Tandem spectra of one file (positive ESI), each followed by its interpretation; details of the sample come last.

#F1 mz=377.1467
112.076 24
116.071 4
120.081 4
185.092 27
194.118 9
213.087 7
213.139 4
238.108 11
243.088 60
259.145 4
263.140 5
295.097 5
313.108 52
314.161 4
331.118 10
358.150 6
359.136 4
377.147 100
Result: Riboflavin, Cc1cc2nc3c(=O)[nH]c(=O)nc-3n(CC(O)C(O)C(O)CO)c2cc1C or a close isomer (C17H20N4O6, [M+H]+). Class: Pteridines and derivatives. Observed at 2.3 min.
Annotated peaks: 112.076 = C6H10NO+; 116.071 = C5H10NO2+; 120.081 = C8H10N+; 185.092 = C8H13N2O3+; 194.118 = C11H16NO2+; 213.087 = C9H13N2O4+; 213.139 = C14H17N2+; 238.108 = C12H16NO4+; 243.088 = C12H11N4O2+; 259.145 = C15H19N2O2+; 263.140 = C14H19N2O3+; 359.136 = C17H19N4O5+; 377.147 = C17H21N4O6+ precursor

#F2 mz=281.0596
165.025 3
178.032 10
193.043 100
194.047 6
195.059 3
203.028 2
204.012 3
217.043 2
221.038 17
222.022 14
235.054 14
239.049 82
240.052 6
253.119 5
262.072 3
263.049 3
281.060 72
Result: C12H13N2O4S+; most likely C12H12N2O4S as [M+H]+. No structure assigned. Class: Carboxylic acids and derivatives. Observed at 2.1 min.
Ranked candidates for C12H12N2O4S [M+H]+: 0.16 CC(=O)NC(Cc1cc(O)c2ncsc2c1)C(=O)O (in silico); 0.03 CC(=O)NC(Cc1ccc(O)c2ncsc12)C(=O)O (in silico); 0.81 not listed
Annotated peaks: 178.032 = C9H8NOS+; 193.043 = C9H9N2OS+; 221.038 = C10H9N2O2S+; 222.022 = C10H8NO3S+; 235.054 = C11H11N2O2S+; 239.049 = C10H11N2O3S+; 281.060 = C12H13N2O4S+ precursor

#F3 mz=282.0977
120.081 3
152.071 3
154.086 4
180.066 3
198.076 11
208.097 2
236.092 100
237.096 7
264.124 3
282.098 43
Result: The ion is C13H16NO6+. Observed at 2.5 min.
Annotated peaks: 154.086 = C8H12NO2+; 198.076 = C9H12NO4+; 236.092 = C12H14NO4+; 282.098 = C13H16NO6+ precursor

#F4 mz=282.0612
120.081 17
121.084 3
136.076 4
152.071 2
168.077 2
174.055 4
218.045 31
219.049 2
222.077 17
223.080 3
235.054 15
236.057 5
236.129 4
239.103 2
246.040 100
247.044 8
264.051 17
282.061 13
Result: C12H12NO7+; most likely C12H11NO7 as [M+H]+. No structure assigned. Observed at 0.6 min.
Annotated peaks: 120.081 = C8H10N+; 136.076 = C8H10NO+; 218.045 = C11H8NO4+; 246.040 = C12H8NO5+; 264.051 = C12H10NO6+; 282.061 = C12H12NO7+ precursor

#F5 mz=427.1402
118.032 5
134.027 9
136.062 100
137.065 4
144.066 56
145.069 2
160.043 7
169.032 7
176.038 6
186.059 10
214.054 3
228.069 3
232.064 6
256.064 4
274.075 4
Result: C16H23N6O6S+; most likely C16H22N6O6S as [M+H]+. No structure assigned. Class: 5'-deoxyribonucleosides. Observed at 0.6 min.
Ranked candidates for C16H22N6O6S [M+H]+: 0.21 CC(=O)NC(CCSCC1OC(n2cnc3c(N)ncnc32)C(O)C1O)C(=O)O (in silico); 0.79 not listed
Annotated peaks: 118.032 = C4H8NOS+; 134.027 = C4H8NO2S+; 136.062 = C5H6N5+; 144.066 = C6H10NO3+; 160.043 = C6H10NO2S+; 169.032 = C8H9O2S+; 176.038 = C6H10NO3S+; 186.059 = C8H12NO2S+; 232.064 = C9H14NO4S+; 256.064 = C11H14NO4S+

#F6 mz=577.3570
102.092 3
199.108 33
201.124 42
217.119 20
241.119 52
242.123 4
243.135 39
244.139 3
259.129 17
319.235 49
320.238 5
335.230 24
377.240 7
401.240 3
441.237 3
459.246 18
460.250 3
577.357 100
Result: C25H49N6O9+; most likely C25H48N6O9 as [M+H]+. No structure assigned. Observed at 1.9 min.
Annotated peaks: 102.092 = C5H12NO+; 199.108 = C9H15N2O3+; 201.124 = C9H17N2O3+; 241.119 = C11H17N2O4+; 319.235 = C14H31N4O4+; 335.230 = C14H31N4O5+; 377.240 = C16H33N4O6+; 401.240 = C18H33N4O6+; 459.246 = C20H35N4O8+; 577.357 = C25H49N6O9+ precursor

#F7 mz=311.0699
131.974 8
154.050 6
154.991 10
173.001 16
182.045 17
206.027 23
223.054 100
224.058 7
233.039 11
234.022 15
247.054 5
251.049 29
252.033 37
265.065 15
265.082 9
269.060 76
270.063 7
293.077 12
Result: The ion is C13H15N2O5S+. Class: Carboxylic acids and derivatives. Observed at 2.3 min.
Annotated peaks: 131.974 = C3H2NO3S+; 154.050 = C7H8NO3+; 154.991 = C5H3N2O2S+; 173.001 = C5H5N2O3S+; 182.045 = C8H8NO4+; 206.027 = C10H8NO2S+; 223.054 = C10H11N2O2S+; 233.039 = C11H9N2O2S+; 234.022 = C11H8NO3S+; 247.054 = C12H11N2O2S+; 251.049 = C11H11N2O3S+; 252.033 = C11H10NO4S+; 265.065 = C12H13N2O3S+; 265.082 = C12H13N2O5+; 269.060 = C11H13N2O4S+

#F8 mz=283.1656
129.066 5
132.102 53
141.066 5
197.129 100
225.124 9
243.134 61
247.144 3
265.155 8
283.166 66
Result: Best ion formula, uncertain: C14H23N2O4+. Observed at 2.1 min.
Annotated peaks: 129.066 = C5H9N2O2+; 132.102 = C6H14NO2+; 141.066 = C6H9N2O2+; 197.129 = C10H17N2O2+; 225.124 = C11H17N2O3+; 243.134 = C11H19N2O4+; 265.155 = C14H21N2O3+; 283.166 = C14H23N2O4+ precursor

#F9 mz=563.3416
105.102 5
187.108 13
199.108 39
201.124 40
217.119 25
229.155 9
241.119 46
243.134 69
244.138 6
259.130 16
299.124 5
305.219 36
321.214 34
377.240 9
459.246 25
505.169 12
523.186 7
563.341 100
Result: C24H47N6O9+; most likely C24H46N6O9 as [M+H]+. No structure assigned. Observed at 1.8 min.
Annotated peaks: 105.102 = C4H13N2O+; 187.108 = C8H15N2O3+; 199.108 = C9H15N2O3+; 201.124 = C9H17N2O3+; 229.155 = C11H21N2O3+; 241.119 = C11H17N2O4+; 243.134 = C11H19N2O4+; 305.219 = C13H29N4O4+; 321.214 = C13H29N4O5+; 377.240 = C16H33N4O6+; 459.246 = C20H35N4O8+; 563.341 = C24H47N6O9+ precursor

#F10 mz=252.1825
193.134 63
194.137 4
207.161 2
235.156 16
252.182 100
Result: C12H22N5O+; most likely C12H21N5O as [M+H]+. No structure assigned. Observed at 1.9 min.
Ranked candidates for C12H21N5O [M+H]+: 0.21 Arglecin, CC(C)Cc1ncc(CCCNC(=N)N)[nH]c1=O; 0.08 CC(C)C1C(=O)C(CCCNC(=N)N)=NC=C1N; 0.03 C=C1NC(CCCN=C(N)N)C(=O)N2CCCC12 (in silico); 0.68 not listed
Annotated peaks: 193.134 = C11H17N2O+; 235.156 = C12H19N4O+; 252.182 = C12H22N5O+ precursor

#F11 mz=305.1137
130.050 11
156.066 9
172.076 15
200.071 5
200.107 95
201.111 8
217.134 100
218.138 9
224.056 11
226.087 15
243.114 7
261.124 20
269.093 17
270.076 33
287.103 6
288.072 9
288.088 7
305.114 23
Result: The ion is C15H17N2O5+. Observed at 1.6 min.
Annotated peaks: 130.050 = C5H8NO3+; 156.066 = C7H10NO3+; 172.076 = C11H10NO+; 200.071 = C12H10NO2+; 200.107 = C13H14NO+; 217.134 = C13H17N2O+; 224.056 = C10H10NO5+; 226.087 = C14H12NO2+; 243.114 = C14H15N2O2+; 261.124 = C14H17N2O3+; 269.093 = C15H13N2O3+; 270.076 = C15H12NO4+; 287.103 = C15H15N2O4+; 288.088 = C15H14NO5+; 305.114 = C15H17N2O5+ precursor

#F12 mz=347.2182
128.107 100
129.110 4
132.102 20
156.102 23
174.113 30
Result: The ion is C16H31N2O6+. Class: Carboxylic acids and derivatives. Observed at 2.1 min.
Ranked candidates for C8H15NO3 [2M+H]+: 0.30 N-acetyl-l-leucine, CC(=O)NC(CC(C)C)C(=O)O; 0.20 N-Acetyl-allo-isoleucine, CCC(C)C(NC(C)=O)C(=O)O; 0.17 N-acetyl-d-norleucine, CCCCC(NC(C)=O)C(=O)O; 0.33 not listed
Annotated peaks: 128.107 = C7H14NO+; 132.102 = C6H14NO2+; 156.102 = C8H14NO2+; 174.113 = C8H16NO3+

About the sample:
Species: Actinobacteria bacterium OV450
Instrument: Q Exactive
Material: culture supernatant
Extract: methanol-water (1:1)
Medium: R2A
Method: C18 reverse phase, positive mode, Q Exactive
Strain: Actinobacteria bacterium OV450
Data set: Populus trees 153 microbial isolates
